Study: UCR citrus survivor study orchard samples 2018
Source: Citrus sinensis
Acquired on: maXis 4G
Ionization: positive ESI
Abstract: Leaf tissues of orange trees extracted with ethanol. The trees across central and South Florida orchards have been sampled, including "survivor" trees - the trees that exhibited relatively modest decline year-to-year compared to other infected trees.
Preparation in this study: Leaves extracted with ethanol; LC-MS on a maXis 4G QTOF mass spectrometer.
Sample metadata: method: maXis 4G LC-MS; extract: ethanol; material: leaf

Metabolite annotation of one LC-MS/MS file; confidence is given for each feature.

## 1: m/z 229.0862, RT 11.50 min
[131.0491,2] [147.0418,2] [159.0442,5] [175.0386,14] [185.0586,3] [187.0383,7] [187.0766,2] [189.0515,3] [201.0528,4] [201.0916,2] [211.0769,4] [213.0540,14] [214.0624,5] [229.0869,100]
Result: Main product ions: 213.0540 C13H9O3+, 175.0386 C10H7O3+. Likely formula C14H12O3 ([M+H]+, ion C14H13O3+). (p = 0.95).
Possible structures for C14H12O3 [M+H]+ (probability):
Seselin, CC1(C)C=Cc2c(ccc3ccc(=O)oc23)O1 0.19
Xanthyletin, CC1(C)C=Cc2cc3ccc(=O)oc3cc2O1 0.11
something else 0.70

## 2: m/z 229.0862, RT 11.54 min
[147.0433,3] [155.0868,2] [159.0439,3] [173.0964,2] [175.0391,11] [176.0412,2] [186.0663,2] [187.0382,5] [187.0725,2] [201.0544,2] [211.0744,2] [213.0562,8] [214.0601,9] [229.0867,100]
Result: Assigned ions: 187.0382 C11H7O3+, 175.0391 C10H7O3+, 159.0439 C10H7O2+. Likely formula C14H12O3 ([M+H]+, ion C14H13O3+). (p = 0.95).
Possible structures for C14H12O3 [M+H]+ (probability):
Seselin, CC1(C)C=Cc2c(ccc3ccc(=O)oc23)O1 0.19
Xanthyletin, CC1(C)C=Cc2cc3ccc(=O)oc3cc2O1 0.11
something else 0.70

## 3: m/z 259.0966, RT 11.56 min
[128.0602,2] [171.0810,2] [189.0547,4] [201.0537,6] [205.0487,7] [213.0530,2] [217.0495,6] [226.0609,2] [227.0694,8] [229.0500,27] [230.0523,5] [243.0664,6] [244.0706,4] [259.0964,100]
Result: Peaks explained: 229.0500 C13H9O4+, 227.0694 C14H11O3+. Ion formula C15H15O4+; adduct and structure open. (p = 1.00)

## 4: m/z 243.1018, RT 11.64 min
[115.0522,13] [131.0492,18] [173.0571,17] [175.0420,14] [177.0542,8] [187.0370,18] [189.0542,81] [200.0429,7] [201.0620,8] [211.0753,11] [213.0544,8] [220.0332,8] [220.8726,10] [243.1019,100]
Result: Fragment formulas: 213.0544 C13H9O3+, 211.0753 C14H11O2+, 189.0542 C11H9O3+, 177.0542 C10H9O3+, 131.0492 C9H7O+. Ion formula C15H15O3+; adduct and structure open. Class: Coumarins and derivatives. (p = 1.00).
Possible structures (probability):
Auraptenol, C=C(C)C(O)Cc1c(OC)ccc2ccc(=O)oc12 as [M+H-H2O]+ 0.14
Meranzin, COc1ccc2ccc(=O)oc2c1CC(O)C(C)(C)O as [M+H-2H2O]+ 0.07
7-methoxy-8-[(1Z,3E)-penta-1,3-dienyl]chromen-2-one, CC=CC=Cc1c(OC)ccc2ccc(=O)oc12 as [M+H]+ 0.04
something else 0.75

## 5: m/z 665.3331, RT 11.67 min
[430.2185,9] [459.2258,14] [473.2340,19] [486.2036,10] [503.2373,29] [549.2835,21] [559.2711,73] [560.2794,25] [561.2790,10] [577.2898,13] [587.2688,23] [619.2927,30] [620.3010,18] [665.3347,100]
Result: Ion C37H42FN8O3+; neutral C37H41FN8O3, RDBE 21; structure open.

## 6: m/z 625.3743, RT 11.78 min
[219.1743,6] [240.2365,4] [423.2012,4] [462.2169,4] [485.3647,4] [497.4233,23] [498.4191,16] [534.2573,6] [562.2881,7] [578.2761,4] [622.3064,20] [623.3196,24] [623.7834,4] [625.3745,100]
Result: No confident match or formula.

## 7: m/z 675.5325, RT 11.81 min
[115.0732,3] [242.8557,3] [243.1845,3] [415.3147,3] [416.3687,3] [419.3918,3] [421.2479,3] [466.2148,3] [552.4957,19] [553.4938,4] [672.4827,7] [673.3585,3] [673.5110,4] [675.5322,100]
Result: Not annotated.

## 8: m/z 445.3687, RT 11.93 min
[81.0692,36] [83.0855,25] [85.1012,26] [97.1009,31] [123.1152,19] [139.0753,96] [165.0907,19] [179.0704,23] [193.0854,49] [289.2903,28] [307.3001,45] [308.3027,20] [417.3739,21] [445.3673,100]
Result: Peaks explained: 307.3001 C21H39O+, 193.0854 C11H13O3+, 139.0753 C8H11O2+, 81.0692 C6H9+. Ion formula C29H49O3+; adduct and structure open. (p = 0.91)

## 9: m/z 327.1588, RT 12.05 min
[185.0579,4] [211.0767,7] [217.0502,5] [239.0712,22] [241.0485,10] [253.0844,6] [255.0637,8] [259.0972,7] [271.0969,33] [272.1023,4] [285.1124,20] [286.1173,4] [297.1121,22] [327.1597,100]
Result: Fragment formulas: 297.1121 C18H17O4+, 271.0969 C16H15O4+. Likely formula C20H22O4 ([M+H]+, ion C20H23O4+). (p = 0.98).
Possible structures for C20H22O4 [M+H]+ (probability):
Dentatin, C=CC(C)(C)c1c2c(c(OC)c3ccc(=O)oc13)C=CC(C)(C)O2 0.29
C=CC(C)(C)c1c(OC)c2c(c3ccc(=O)oc13)OC(C)(C)C=C2 0.17
something else 0.54

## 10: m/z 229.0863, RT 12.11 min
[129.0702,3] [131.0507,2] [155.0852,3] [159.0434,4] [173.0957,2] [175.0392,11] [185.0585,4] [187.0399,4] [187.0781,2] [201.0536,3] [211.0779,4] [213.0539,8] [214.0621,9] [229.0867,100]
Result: Peaks explained: 213.0539 C13H9O3+, 201.0536 C12H9O3+, 175.0392 C10H7O3+, 159.0434 C10H7O2+, 155.0852 C12H11+, 129.0702 C10H9+. Likely formula C14H12O3 ([M+H]+, ion C14H13O3+). (p = 0.95).
Possible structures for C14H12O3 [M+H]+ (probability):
Seselin, CC1(C)C=Cc2c(ccc3ccc(=O)oc23)O1 0.19
Xanthyletin, CC1(C)C=Cc2cc3ccc(=O)oc3cc2O1 0.11
something else 0.70

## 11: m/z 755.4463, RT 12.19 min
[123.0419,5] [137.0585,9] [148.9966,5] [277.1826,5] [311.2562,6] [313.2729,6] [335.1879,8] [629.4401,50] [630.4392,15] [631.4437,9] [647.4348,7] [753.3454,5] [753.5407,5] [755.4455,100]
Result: Unknown.

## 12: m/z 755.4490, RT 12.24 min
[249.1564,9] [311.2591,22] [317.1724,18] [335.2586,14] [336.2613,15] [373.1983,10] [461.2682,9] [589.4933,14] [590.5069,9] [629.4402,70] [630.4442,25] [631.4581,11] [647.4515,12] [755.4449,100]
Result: Unknown.

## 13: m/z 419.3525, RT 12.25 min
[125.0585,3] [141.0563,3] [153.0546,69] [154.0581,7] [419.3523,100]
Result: Likely formula C27H46O3 ([M+H]+, ion C27H47O3+). (p = 0.91).
Possible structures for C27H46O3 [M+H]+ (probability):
CCCCCCCCCCCCCCCCCCCCC1=CC(=O)C=C(OC)C1=O (in silico) 0.08
COc1c(O)cc(O)cc1CCC(C)CCCC(C)CCCC(C)CCC=C(C)C 0.04
something else 0.88

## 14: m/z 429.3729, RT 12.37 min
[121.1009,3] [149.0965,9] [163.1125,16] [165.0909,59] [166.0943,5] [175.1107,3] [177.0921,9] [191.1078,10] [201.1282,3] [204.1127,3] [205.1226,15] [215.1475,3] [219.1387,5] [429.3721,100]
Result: Assigned ions: 205.1226 C13H17O2+, 165.0909 C10H13O2+, 163.1125 C11H15O+, 149.0965 C10H13O+. Ion formula C29H49O2+; adduct and structure open. Class: Prenol lipids. (p = 0.99).
Possible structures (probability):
Cc1c(C)c2c(c(C)c1O)C=CC(C)(CCCC(C)CCCC(C)CCCC(C)C)O2 as [M+H]+ 0.12
Tocopherylquinone, CC1=C(C)C(=O)C(CCC(C)(O)CCCC(C)CCCC(C)CCCC(C)C)=C(C)C1=O as [M+H-H2O]+ 0.09
Cc1c(C)c2c(c(C)c1O)CCC(C)(CCCC(C)CCCC(C)CCCC(C)(C)O)O2 as [M+H-H2O]+ 0.04
13-hydroxy-alpha-tocopherol, Cc1c(C)c2c(c(C)c1O)CCC(C)(CCCC(C)CCCC(C)CCCC(C)CO)O2 as [M+H-H2O]+ 0.03
something else 0.72

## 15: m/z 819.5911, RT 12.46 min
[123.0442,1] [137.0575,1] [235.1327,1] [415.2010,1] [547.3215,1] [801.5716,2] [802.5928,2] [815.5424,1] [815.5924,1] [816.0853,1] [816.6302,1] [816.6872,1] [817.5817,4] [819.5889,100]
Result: No confident match or formula.

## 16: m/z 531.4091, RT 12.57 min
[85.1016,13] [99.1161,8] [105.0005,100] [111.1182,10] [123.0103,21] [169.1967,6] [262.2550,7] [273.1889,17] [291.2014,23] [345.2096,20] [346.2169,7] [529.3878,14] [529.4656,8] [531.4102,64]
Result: Fragment formulas: 345.2096 C18H33O4S+, 123.0103 C3H7O3S+, 105.0005 C3H5O2S+. CCCCCCCCCCCCOC(=O)CCSCCC(=O)OCCCCCCC(O)CCCCC or a close isomer (C30H58O5S, [M+H]+). Class: Carboxylic acids and derivatives. (p = 0.93).
Possible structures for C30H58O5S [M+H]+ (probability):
Didodecyl 3,3'-sulphinylbispropionate, CCCCCCCCCCCCOC(=O)CC[S+]([O-])CCC(=O)OCCCCCCCCCCCC 0.21
CCCCCCCCCCCCOC(=O)CCSCCC(=O)OCCCCCCC(O)CCCCC 0.12
something else 0.67

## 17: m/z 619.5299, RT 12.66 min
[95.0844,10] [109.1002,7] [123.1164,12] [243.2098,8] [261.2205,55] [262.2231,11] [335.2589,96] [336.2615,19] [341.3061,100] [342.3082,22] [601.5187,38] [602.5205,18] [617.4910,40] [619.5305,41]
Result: Fragments: 341.3061 C21H41O3+, 335.2589 C21H35O3+. Likely formula C39H70O5 ([M+H]+, ion C39H71O5+). Class: Glycerolipids. (p = 0.99)

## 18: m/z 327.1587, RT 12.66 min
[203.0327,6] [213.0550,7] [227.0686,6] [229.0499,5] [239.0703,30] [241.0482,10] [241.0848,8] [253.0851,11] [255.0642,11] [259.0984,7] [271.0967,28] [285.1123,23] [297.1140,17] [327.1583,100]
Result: Fragments: 285.1123 C17H17O4+, 271.0967 C16H15O4+, 255.0642 C15H11O4+, 239.0703 C15H11O3+. Likely formula C20H22O4 ([M+H]+, ion C20H23O4+). (p = 0.97).
Possible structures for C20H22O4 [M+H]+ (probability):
Dentatin, C=CC(C)(C)c1c2c(c(OC)c3ccc(=O)oc13)C=CC(C)(C)O2 0.29
C=CC(C)(C)c1c(OC)c2c(c3ccc(=O)oc13)OC(C)(C)C=C2 0.17
something else 0.54

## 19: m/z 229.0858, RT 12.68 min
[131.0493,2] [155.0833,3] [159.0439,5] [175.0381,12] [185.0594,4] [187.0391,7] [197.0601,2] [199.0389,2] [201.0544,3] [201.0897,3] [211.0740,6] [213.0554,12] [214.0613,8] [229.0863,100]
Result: Fragment formulas: 213.0554 C13H9O3+, 187.0391 C11H7O3+, 175.0381 C10H7O3+, 159.0439 C10H7O2+. Likely formula C14H12O3 ([M+H]+, ion C14H13O3+). (p = 0.94).
Possible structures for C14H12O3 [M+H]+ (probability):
Seselin, CC1(C)C=Cc2c(ccc3ccc(=O)oc23)O1 0.19
Xanthyletin, CC1(C)C=Cc2cc3ccc(=O)oc3cc2O1 0.11
something else 0.70

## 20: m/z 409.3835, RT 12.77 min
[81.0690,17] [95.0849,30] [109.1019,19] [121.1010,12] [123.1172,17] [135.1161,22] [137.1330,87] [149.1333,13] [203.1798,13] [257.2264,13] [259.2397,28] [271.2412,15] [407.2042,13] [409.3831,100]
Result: Assigned ions: 137.1330 C10H17+, 95.0849 C7H11+. Ion formula C30H49+; adduct and structure open. (p = 1.00)

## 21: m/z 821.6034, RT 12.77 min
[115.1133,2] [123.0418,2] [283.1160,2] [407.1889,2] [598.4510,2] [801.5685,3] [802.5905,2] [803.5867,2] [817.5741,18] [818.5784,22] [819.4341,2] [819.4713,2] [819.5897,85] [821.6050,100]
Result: No confident match or formula.

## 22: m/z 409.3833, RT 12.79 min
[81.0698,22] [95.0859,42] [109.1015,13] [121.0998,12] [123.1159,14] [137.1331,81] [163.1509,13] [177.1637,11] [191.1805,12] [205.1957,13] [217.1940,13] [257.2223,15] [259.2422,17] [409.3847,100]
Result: Assigned ions: 259.2422 C19H31+, 137.1331 C10H17+, 123.1159 C9H15+, 109.1015 C8H13+, 95.0859 C7H11+, 81.0698 C6H9+. Ion formula C30H49+; adduct and structure open. (p = 1.00)

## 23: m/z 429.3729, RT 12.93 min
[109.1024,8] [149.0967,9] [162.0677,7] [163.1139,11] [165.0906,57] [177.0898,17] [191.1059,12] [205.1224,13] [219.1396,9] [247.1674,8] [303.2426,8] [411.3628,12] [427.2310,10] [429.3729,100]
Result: Assigned ions: 411.3628 C29H47O+, 205.1224 C13H17O2+, 191.1059 C12H15O2+, 165.0906 C10H13O2+. Ion formula C29H49O2+; adduct and structure open. (p = 0.99)

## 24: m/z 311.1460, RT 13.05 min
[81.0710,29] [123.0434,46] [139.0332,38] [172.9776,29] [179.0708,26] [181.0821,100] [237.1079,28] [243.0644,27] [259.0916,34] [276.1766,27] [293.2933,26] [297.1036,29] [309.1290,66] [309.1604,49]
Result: Unassigned.

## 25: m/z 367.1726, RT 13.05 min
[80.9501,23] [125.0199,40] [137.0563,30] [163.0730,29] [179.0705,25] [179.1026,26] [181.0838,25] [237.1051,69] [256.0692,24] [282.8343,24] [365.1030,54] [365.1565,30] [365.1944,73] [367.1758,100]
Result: Unassigned.

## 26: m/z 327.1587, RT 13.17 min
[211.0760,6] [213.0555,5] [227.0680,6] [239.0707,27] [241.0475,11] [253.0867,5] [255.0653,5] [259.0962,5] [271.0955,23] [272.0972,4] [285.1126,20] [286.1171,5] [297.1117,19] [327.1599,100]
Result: Main product ions: 285.1126 C17H17O4+, 271.0955 C16H15O4+, 239.0707 C15H11O3+. Likely formula C20H22O4 ([M+H]+, ion C20H23O4+). (p = 0.98).
Possible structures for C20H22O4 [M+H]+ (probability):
Dentatin, C=CC(C)(C)c1c2c(c(OC)c3ccc(=O)oc13)C=CC(C)(C)O2 0.29
C=CC(C)(C)c1c(OC)c2c(c3ccc(=O)oc13)OC(C)(C)C=C2 0.17
something else 0.54

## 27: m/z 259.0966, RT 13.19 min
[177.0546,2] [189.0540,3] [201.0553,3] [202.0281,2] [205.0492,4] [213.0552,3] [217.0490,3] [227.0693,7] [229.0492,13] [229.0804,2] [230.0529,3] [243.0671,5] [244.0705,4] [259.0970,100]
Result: Peaks explained: 229.0492 C13H9O4+, 227.0693 C14H11O3+, 205.0492 C11H9O4+, 189.0540 C11H9O3+. Likely formula C15H14O4 ([M+H]+, ion C15H15O4+). Class: Coumarins and derivatives. (p = 0.91).
Possible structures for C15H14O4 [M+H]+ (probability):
Xanthoxyletin, COc1c2c(cc3oc(=O)ccc13)OC(C)(C)C=C2 0.24
5-Methoxyseselin, COc1cc2c(c3oc(=O)ccc13)C=CC(C)(C)O2 0.07
something else 0.69

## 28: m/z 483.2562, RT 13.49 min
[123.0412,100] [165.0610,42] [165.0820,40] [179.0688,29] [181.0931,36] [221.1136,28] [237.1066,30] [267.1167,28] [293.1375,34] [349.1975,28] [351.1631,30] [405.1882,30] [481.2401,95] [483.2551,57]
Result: Unassigned.

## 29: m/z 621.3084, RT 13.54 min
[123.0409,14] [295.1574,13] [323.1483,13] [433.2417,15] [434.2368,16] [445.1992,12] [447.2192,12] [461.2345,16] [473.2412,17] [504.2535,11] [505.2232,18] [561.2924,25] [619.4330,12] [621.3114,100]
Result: No confident match or formula.

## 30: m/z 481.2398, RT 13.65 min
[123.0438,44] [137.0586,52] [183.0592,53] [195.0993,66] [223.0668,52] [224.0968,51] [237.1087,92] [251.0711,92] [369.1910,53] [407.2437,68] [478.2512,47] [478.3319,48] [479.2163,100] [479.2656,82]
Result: No confident match or formula.

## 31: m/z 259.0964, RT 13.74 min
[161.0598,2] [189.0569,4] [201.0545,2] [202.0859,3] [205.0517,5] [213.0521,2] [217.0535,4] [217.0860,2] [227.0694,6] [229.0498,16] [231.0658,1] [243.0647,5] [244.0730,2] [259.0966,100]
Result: Peaks explained: 243.0647 C14H11O4+, 229.0498 C13H9O4+, 227.0694 C14H11O3+, 217.0860 C13H13O3+, 201.0545 C12H9O3+, 161.0598 C10H9O2+. Likely formula C15H14O4 ([M+H]+, ion C15H15O4+). Class: Coumarins and derivatives. (p = 0.90).
Possible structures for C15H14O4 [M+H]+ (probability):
Xanthoxyletin, COc1c2c(cc3oc(=O)ccc13)OC(C)(C)C=C2 0.24
5-Methoxyseselin, COc1cc2c(c3oc(=O)ccc13)C=CC(C)(C)O2 0.07
something else 0.69

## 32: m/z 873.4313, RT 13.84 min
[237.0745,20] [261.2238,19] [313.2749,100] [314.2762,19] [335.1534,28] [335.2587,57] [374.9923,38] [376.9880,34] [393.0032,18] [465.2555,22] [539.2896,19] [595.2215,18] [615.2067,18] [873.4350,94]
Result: No annotation.

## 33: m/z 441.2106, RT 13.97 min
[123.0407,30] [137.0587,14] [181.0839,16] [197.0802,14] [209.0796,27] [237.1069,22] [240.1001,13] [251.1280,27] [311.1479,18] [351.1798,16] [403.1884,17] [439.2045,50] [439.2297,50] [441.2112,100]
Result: Unknown.
